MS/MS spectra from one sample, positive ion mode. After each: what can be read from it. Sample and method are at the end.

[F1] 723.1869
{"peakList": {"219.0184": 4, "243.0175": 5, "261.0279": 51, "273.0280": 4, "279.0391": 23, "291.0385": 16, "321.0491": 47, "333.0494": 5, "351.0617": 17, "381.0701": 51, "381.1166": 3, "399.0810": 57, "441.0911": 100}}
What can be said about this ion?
Best formula C23H38N4O20S as [M+H]+; not identified further. Observed at 110 s.

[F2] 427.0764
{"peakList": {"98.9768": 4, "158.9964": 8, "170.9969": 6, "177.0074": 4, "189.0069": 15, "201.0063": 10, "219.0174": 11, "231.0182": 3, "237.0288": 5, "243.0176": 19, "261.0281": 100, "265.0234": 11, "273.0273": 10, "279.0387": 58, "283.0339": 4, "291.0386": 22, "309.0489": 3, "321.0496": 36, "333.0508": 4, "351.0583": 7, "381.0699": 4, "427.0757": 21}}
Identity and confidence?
No confident match or formula. Observed at 114 s.

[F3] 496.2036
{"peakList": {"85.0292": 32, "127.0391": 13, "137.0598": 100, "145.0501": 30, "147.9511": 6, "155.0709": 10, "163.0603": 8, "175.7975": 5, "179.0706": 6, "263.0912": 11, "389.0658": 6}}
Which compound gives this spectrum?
C20H34NO13+; most likely C20H30O13 as [M+NH4]+. No structure assigned. Observed at 117 s.
Peaks:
- 85.0292 C4H5O2+
- 127.0391 C6H7O3+
- 137.0598 C8H9O2+
- 145.0501 C6H9O4+
- 155.0709 C8H11O3+
- 163.0603 C6H11O5+
- 179.0706 C10H11O3+
- 263.0912 C14H15O5+

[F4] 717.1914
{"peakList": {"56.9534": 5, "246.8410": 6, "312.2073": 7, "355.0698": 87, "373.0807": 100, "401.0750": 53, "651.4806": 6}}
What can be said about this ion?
Not annotated. Observed at 164 s.

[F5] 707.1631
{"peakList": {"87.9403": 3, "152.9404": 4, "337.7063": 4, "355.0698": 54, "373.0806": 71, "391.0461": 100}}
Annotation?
Unknown. Observed at 165 s.

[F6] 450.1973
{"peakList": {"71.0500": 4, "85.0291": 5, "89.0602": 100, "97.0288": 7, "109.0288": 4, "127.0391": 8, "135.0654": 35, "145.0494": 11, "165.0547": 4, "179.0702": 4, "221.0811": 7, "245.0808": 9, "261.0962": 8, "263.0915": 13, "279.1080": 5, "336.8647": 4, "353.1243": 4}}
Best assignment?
C19H32NO11+; most likely C19H28O11 as [M+NH4]+. No structure assigned. Observed at 220 s.
Peaks:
- 85.0291 C4H5O2+
- 89.0602 C4H9O2+
- 97.0288 C5H5O2+
- 127.0391 C6H7O3+
- 135.0654 C5H11O4+
- 145.0494 C6H9O4+
- 221.0811 C12H13O4+
- 245.0808 C14H13O4+
- 261.0962 C11H17O7+
- 279.1080 C11H19O8+
- 353.1243 C17H21O8+
Possible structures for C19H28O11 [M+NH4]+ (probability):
- CC(O)C(C)(O)C(=O)OCC1OC(OCCc2ccc(O)c(O)c2)C(O)C(O)C1O (in silico) (16%)
- not listed (84%)

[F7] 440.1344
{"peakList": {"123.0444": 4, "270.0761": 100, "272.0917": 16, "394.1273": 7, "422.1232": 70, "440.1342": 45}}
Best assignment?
Composition C23H22NO8+; not identified further. Observed at 220 s.
Peaks:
- 270.0761 C15H12NO4+
- 272.0917 C15H14NO4+
- 394.1273 C22H20NO6+
- 422.1232 C23H20NO7+
- 440.1342 precursor

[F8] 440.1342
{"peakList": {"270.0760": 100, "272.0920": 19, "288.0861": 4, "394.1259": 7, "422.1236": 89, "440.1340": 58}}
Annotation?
Composition C23H22NO8+; not identified further. Observed at 224 s.
Peaks:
- 270.0760 C15H12NO4+
- 272.0920 C15H14NO4+
- 422.1236 C23H20NO7+
- 440.1340 precursor

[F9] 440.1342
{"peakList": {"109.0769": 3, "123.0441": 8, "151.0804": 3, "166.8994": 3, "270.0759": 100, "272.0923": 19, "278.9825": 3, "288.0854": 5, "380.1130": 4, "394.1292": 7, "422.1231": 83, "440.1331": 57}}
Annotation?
Composition C23H22NO8+; not identified further. Observed at 225 s.
Peaks:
- 123.0441 C7H7O2+
- 270.0759 C15H12NO4+
- 272.0923 C15H14NO4+
- 288.0854 C15H14NO5+
- 380.1130 C21H18NO6+
- 394.1292 C22H20NO6+
- 422.1231 C23H20NO7+
- 440.1331 precursor

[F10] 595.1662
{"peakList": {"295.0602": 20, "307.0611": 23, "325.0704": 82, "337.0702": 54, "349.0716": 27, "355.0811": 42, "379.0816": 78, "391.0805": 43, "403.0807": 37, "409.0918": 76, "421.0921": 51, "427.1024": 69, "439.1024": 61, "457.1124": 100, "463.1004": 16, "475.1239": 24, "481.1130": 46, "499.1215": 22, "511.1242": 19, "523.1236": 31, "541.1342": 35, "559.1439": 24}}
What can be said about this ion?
[M+H]+, C27H30O15, O=c1cc(-c2ccc(O)cc2)oc2c(C3OC(CO)C(O)C(O)C3O)c(O)c(C3OC(CO)C(O)C(O)C3O)c(O)c12, Vicenin 2 [level 2]. Observed at 228 s.
Peaks:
- 295.0602 C17H11O5+
- 307.0611 C18H11O5+
- 325.0704 C18H13O6+
- 337.0702 C19H13O6+
- 355.0811 C19H15O7+
- 427.1024 C22H19O9+
- 457.1124 C23H21O10+
- 463.1004 C25H19O9+
- 481.1130 C25H21O10+
- 499.1215 C25H23O11+
- 511.1242 C26H23O11+
- 523.1236 C27H23O11+
- 541.1342 C27H25O12+
- 559.1439 C27H27O13+

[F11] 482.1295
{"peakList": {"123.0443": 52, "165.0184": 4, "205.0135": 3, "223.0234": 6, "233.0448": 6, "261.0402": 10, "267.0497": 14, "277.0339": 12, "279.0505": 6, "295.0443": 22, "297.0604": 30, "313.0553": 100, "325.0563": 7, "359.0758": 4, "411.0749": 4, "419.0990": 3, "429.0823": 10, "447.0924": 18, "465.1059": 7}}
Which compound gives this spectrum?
C21H24NO12+; most likely C21H20O12 as [M+NH4]+. No structure assigned. Observed at 229 s.
Peaks:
- 123.0443 C7H7O2+
- 223.0234 C10H7O6+
- 233.0448 C12H9O5+
- 261.0402 C13H9O6+
- 267.0497 C12H11O7+
- 277.0339 C13H9O7+
- 279.0505 C13H11O7+
- 295.0443 C13H11O8+
- 297.0604 C13H13O8+
- 313.0553 C13H13O9+
- 325.0563 C14H13O9+
- 429.0823 C21H17O10+
- 447.0924 C21H19O11+

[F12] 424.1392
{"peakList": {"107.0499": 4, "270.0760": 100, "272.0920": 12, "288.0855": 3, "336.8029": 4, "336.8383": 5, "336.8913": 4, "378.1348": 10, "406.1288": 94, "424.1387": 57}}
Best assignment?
C23H22NO7+; most likely C23H21NO7 as [M+H]+. No structure assigned. Observed at 235 s.
Peaks:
- 107.0499 C7H7O+
- 270.0760 C15H12NO4+
- 272.0920 C15H14NO4+
- 378.1348 C22H20NO5+
- 406.1288 C23H20NO6+
- 424.1387 precursor

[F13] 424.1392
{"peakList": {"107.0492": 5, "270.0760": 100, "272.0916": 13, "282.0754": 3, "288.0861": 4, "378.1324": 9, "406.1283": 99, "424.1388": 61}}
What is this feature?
C23H22NO7+; most likely C23H21NO7 as [M+H]+. No structure assigned. Observed at 237 s.
Peaks:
- 107.0492 C7H7O+
- 270.0760 C15H12NO4+
- 272.0916 C15H14NO4+
- 378.1324 C22H20NO5+
- 406.1283 C23H20NO6+
- 424.1388 precursor

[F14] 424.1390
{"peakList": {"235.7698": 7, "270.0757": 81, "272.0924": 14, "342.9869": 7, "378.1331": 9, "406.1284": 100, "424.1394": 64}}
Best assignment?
C23H22NO7+; most likely C23H21NO7 as [M+H]+. No structure assigned. Observed at 238 s.
Peaks:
- 270.0757 C15H12NO4+
- 272.0924 C15H14NO4+
- 378.1331 C22H20NO5+
- 406.1284 C23H20NO6+
- 424.1394 precursor

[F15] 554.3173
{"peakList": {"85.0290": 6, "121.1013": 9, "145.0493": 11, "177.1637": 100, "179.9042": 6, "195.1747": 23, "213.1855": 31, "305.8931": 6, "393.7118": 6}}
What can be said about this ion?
C25H48NO12+; most likely C25H44O12 as [M+NH4]+. No structure assigned. Observed at 239 s.
Peaks:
- 85.0290 C4H5O2+
- 121.1013 C9H13+
- 145.0493 C6H9O4+
- 177.1637 C13H21+
- 195.1747 C13H23O+
- 213.1855 C13H25O2+

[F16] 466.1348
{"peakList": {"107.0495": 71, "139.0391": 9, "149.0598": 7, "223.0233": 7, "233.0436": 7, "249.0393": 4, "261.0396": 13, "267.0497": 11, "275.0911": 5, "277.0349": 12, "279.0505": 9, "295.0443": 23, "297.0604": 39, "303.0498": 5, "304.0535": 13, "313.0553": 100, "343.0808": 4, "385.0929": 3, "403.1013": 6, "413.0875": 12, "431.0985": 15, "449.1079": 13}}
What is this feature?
C21H24NO11+; most likely C21H20O11 as [M+NH4]+. No structure assigned. Observed at 241 s.
Peaks:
- 107.0495 C7H7O+
- 139.0391 C7H7O3+
- 149.0598 C9H9O2+
- 223.0233 C10H7O6+
- 233.0436 C12H9O5+
- 261.0396 C13H9O6+
- 267.0497 C12H11O7+
- 275.0911 C15H15O5+
- 277.0349 C13H9O7+
- 279.0505 C13H11O7+
- 295.0443 C13H11O8+
- 297.0604 C13H13O8+
- 303.0498 C15H11O7+
- 313.0553 C13H13O9+
- 343.0808 C18H15O7+
- 403.1013 C20H19O9+
- 413.0875 C21H17O9+
- 431.0985 C21H19O10+
- 449.1079 C21H21O11+

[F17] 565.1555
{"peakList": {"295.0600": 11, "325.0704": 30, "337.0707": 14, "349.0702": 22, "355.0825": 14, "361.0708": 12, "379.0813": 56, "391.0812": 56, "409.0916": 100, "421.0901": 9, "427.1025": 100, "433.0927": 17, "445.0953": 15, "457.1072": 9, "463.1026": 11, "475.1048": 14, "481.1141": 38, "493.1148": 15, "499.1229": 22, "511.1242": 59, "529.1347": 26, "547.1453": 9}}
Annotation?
Neutral formula C26H28O14 ([M+H]+); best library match Isoschaftoside, SMILES C1(O)COC(c2c(O)c(C3OC(CO)C(O)C(O)C3O)c3oc(-c4ccc(O)cc4)cc(=O)c3c2O)C(O)C1O. Could also be Schaftoside (O=c1cc(-c2ccc(O)cc2)oc2c(C3OCC(O)C(O)C3O)c(O)c(C3OC(CO)C(O)C(O)C3O)c(O)c12). Observed at 242 s.
Peaks:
- 295.0600 C17H11O5+
- 325.0704 C18H13O6+
- 337.0707 C19H13O6+
- 355.0825 C19H15O7+
- 421.0901 C23H17O8+
- 427.1025 C22H19O9+
- 433.0927 C24H17O8+
- 463.1026 C25H19O9+
- 475.1048 C26H19O9+
- 481.1141 C25H21O10+
- 493.1148 C26H21O10+
- 499.1229 C25H23O11+
- 511.1242 C26H23O11+
- 529.1347 C26H25O12+

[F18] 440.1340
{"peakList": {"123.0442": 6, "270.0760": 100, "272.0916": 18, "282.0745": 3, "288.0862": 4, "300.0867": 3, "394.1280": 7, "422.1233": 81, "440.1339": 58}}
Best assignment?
Composition C23H22NO8+; not identified further. Observed at 245 s.
Peaks:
- 123.0442 C7H7O2+
- 270.0760 C15H12NO4+
- 272.0916 C15H14NO4+
- 394.1280 C22H20NO6+
- 422.1233 C23H20NO7+
- 440.1339 precursor

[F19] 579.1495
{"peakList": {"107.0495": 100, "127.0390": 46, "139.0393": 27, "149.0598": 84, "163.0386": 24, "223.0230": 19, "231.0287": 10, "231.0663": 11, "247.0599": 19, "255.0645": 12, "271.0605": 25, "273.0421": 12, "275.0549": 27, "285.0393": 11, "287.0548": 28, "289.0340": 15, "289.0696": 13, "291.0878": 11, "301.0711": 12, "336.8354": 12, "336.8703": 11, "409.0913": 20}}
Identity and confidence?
C30H27O12+; most likely C30H26O12 as [M+H]+. No structure assigned. Observed at 249 s.
Peaks:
- 107.0495 C7H7O+
- 127.0390 C6H7O3+
- 139.0393 C7H7O3+
- 149.0598 C9H9O2+
- 163.0386 C9H7O3+
- 223.0230 C10H7O6+
- 231.0287 C12H7O5+
- 231.0663 C13H11O4+
- 247.0599 C13H11O5+
- 255.0645 C15H11O4+
- 271.0605 C15H11O5+
- 275.0549 C14H11O6+
- 285.0393 C15H9O6+
- 287.0548 C15H11O6+
- 289.0340 C14H9O7+
- 289.0696 C15H13O6+
- 291.0878 C15H15O6+
- 301.0711 C16H13O6+
- 409.0913 C22H17O8+

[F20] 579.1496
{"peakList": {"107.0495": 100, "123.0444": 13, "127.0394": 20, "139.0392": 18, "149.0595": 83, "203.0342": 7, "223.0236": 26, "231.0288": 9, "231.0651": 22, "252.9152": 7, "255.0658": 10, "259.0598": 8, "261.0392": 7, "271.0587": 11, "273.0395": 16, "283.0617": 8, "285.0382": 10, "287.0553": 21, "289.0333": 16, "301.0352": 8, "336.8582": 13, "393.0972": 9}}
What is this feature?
C30H27O12+; most likely C30H26O12 as [M+H]+. No structure assigned. Observed at 251 s.
Peaks:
- 107.0495 C7H7O+
- 123.0444 C7H7O2+
- 127.0394 C6H7O3+
- 139.0392 C7H7O3+
- 149.0595 C9H9O2+
- 203.0342 C11H7O4+
- 223.0236 C10H7O6+
- 231.0288 C12H7O5+
- 231.0651 C13H11O4+
- 255.0658 C15H11O4+
- 259.0598 C14H11O5+
- 261.0392 C13H9O6+
- 273.0395 C14H9O6+
- 283.0617 C16H11O5+
- 285.0382 C15H9O6+
- 287.0553 C15H11O6+
- 289.0333 C14H9O7+
- 301.0352 C15H9O7+
- 393.0972 C22H17O7+

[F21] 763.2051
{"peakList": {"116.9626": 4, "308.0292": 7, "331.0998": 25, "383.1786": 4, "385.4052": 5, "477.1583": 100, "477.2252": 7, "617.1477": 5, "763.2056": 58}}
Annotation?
[M+Na]+ of C33H40O19: Clitorin, CC1OC(OCC2OC(Oc3c(-c4ccc(O)cc4)oc4cc(O)cc(O)c4c3=O)C(OC3OC(C)C(O)C(O)C3O)C(O)C2O)C(O)C(O)C1O, or an isomer much like it. Observed at 253 s.
Peaks:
- 331.0998 C12H20NaO9+
- 617.1477 C27H30NaO15+
- 763.2056 precursor
Possible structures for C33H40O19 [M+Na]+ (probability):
- Clitorin, CC1OC(OCC2OC(Oc3c(-c4ccc(O)cc4)oc4cc(O)cc(O)c4c3=O)C(OC3OC(C)C(O)C(O)C3O)C(O)C2O)C(O)C(O)C1O (21%)
- CC1OC(OCC2OC(Oc3c(-c4ccc(O)cc4)oc4cc(O)cc(O)c4c3=O)C(O)C(OC3OC(C)C(O)C(O)C3O)C2O)C(O)C(O)C1O (9%)
- not listed (70%)

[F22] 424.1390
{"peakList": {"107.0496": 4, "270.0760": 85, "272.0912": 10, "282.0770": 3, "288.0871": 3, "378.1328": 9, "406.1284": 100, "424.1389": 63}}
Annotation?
Composition C23H22NO7+; not identified further. Observed at 257 s.
Peaks:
- 270.0760 C15H12NO4+
- 272.0912 C15H14NO4+
- 378.1328 C22H20NO5+
- 406.1284 C23H20NO6+
- 424.1389 precursor

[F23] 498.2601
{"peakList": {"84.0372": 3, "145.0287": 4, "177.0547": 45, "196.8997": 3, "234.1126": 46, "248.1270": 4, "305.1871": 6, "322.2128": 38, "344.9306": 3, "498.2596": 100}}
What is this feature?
[M+H]+, C27H35N3O6, c1cc(C=CC(=O)NCCCNCCCCNC(=O)C=Cc2ccc(O)c(OC)c2)cc(OC)c1O, Di-feruloyl-spermidine [level 2]. Observed at 258 s.
Peaks:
- 145.0287 C9H5O2+
- 177.0547 C10H9O3+ feruloyl acylium
- 234.1126 C13H16NO3+
- 305.1871 C17H25N2O3+
- 322.2128 C17H28N3O3+
- 498.2596 precursor

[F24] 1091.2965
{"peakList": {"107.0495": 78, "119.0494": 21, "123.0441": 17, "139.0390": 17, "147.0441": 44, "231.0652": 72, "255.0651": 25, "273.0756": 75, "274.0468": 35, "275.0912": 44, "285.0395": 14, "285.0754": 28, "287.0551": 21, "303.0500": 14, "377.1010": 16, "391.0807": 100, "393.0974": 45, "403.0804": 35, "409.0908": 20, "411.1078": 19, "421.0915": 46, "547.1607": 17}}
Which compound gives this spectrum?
No confident match or formula. Observed at 259 s.

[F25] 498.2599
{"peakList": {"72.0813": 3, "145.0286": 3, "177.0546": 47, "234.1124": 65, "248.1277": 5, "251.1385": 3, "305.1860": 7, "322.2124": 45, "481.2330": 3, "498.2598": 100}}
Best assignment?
Di-feruloyl-spermidine, C27H35N3O6, [M+H]+, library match (level 2). SMILES O=C(C=Cc1ccc(O)c(OC)c1)NCCCCNCCCNC(=O)C=Cc1ccc(O)c(OC)c1. Observed at 262 s.
Peaks:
- 145.0286 C9H5O2+
- 177.0546 C10H9O3+ feruloyl acylium
- 234.1124 C13H16NO3+
- 305.1860 C17H25N2O3+
- 322.2124 C17H28N3O3+
- 498.2598 precursor

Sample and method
Species: Strelitzia
Instrument: Orbitrap Fusion
Sample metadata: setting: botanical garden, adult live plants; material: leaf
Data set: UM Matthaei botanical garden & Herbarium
